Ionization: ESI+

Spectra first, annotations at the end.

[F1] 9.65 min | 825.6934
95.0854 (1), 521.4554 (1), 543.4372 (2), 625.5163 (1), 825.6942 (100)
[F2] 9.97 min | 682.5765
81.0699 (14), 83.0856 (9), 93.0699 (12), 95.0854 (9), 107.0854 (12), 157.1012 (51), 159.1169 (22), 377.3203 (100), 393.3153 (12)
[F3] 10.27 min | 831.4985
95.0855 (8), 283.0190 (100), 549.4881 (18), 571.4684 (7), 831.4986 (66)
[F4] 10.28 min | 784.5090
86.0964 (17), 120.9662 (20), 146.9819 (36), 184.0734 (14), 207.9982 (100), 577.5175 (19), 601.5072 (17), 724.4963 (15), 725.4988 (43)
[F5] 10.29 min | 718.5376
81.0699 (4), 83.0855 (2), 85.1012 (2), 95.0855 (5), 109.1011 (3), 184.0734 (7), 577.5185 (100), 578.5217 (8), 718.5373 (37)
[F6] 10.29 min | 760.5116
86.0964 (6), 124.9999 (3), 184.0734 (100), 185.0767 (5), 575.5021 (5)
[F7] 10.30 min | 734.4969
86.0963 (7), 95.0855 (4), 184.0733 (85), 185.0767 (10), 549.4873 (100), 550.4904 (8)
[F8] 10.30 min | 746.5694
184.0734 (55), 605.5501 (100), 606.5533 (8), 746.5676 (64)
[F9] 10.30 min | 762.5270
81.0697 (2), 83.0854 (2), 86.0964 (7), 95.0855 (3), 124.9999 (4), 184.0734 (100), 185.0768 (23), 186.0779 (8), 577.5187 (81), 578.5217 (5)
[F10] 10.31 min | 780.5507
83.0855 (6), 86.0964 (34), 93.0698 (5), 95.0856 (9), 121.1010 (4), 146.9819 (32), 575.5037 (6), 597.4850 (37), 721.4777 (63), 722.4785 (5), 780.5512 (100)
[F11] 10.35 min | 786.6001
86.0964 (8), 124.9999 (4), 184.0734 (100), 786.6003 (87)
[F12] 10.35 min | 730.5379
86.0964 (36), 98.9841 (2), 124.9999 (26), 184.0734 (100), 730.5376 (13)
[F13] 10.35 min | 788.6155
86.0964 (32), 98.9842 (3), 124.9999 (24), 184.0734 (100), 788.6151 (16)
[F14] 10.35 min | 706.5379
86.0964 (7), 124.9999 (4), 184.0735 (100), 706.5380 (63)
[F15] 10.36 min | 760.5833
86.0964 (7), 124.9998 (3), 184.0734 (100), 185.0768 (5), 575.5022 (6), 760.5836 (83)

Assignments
F1 (825.6934): Likely formula C51H94O6 ([M+Na]+, ion C51H94NaO6+). Class: Glycerolipids.
Assigned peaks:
825.6942 C51H94NaO6+ (precursor)
625.5163 C39H70NaO4+
543.4372 C33H60NaO4+
95.0854 C7H11+
F2 (682.5765): The ion is best explained as C44H76NO4+.
Assigned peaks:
393.3153 C28H41O+
377.3203 C28H41+
159.1169 C12H15+
157.1012 C12H13+
107.0854 C8H11+
95.0854 C7H11+
93.0699 C7H9+
83.0856 C6H11+
81.0699 C6H9+
F3 (831.4985): Likely formula C41H77O13P ([M+Na]+, ion C41H77NaO13P+). Class: Glycerophospholipids.
Assigned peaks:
831.4986 C41H77NaO13P+ (precursor)
571.4684 C35H64NaO4+
549.4881 C35H65O4+
283.0190 C6H13NaO9P+
95.0855 C7H11+
F4 (784.5090): Lipid PS 34:1 (C40H76NO10P, [M+Na]+); chains and positions are not fixed. Another ion of the same compound would help confirm this.
Assigned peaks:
577.5175 C35H70NaO4+
207.9982 C3H8NNaO6P+
146.9819 C2H5NaO4P+
86.0964 C5H12N+
F5 (718.5376): The ion is C39H77NO8P+. Class: Glycerophospholipids.
Assigned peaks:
718.5373 C39H77NO8P+ (precursor)
577.5185 C37H69O4+
184.0734 C5H15NO4P+
95.0855 C7H11+
F6 (760.5116): Lipid PS 34:2 (C40H74NO10P, [M+H]+); chains and positions are not fixed.
Assigned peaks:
575.5021 C37H67O4+
184.0734 C5H15NO4P+
86.0964 C5H12N+
F7 (734.4969): Lipid: PS 32:1 (C38H72NO10P, [M+H]+).
Assigned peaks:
549.4873 C35H65O4+
95.0855 C7H11+
F8 (746.5694): The ion is C41H81NO8P+.
Assigned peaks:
746.5676 C41H81NO8P+ (precursor)
605.5501 C39H73O4+
184.0734 C5H15NO4P+
F9 (762.5270): [M+H]+ of PS 34:1, C40H76NO10P (rule-based lipid annotation).
Assigned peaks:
577.5187 C37H69O4+
F10 (780.5507): Likely formula C42H80NO8P ([M+Na]+, ion C42H80NNaO8P+). Class: Glycerophospholipids.
Assigned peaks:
780.5512 C42H80NNaO8P+ (precursor)
721.4777 C39H71NaO8P+
575.5037 C37H67O4+
146.9819 C2H5NaO4P+
121.1010 C9H13+
95.0856 C7H11+
93.0698 C7H9+
86.0964 C5H12N+
83.0855 C6H11+
F11 (786.6001): The ion is C44H85NO8P+. Class: Glycerophospholipids.
Assigned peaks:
786.6003 C44H85NO8P+ (precursor)
184.0734 C5H15NO4P+
86.0964 C5H12N+
F12 (730.5379): Level 3: PC 32:2 | C40H76NO8P | [M+H]+. Sum composition; the individual chains are not resolved.
Assigned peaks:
730.5376 C40H77NO8P+ (precursor)
184.0734 C5H15NO4P+
124.9999 C2H6O4P+
86.0964 C5H12N+
F13 (788.6155): Level 3: PC 36:1 | C44H86NO8P | [M+H]+. Sum composition; the individual chains are not resolved.
Assigned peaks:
788.6151 C44H87NO8P+ (precursor)
184.0734 C5H15NO4P+
124.9999 C2H6O4P+
86.0964 C5H12N+
F14 (706.5379): Likely formula C38H76NO8P ([M+H]+, ion C38H77NO8P+). Class: Glycerophospholipids.
Assigned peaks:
706.5380 C38H77NO8P+ (precursor)
184.0735 C5H15NO4P+
86.0964 C5H12N+
F15 (760.5833): Fragments are those of a phosphatidylcholine. Mass fits PC 34:1, C42H82NO8P, as [M+H]+.
Assigned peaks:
760.5836 C42H83NO8P+ (precursor)
575.5022 C37H67O4+
184.0734 C5H15NO4P+
86.0964 C5H12N+
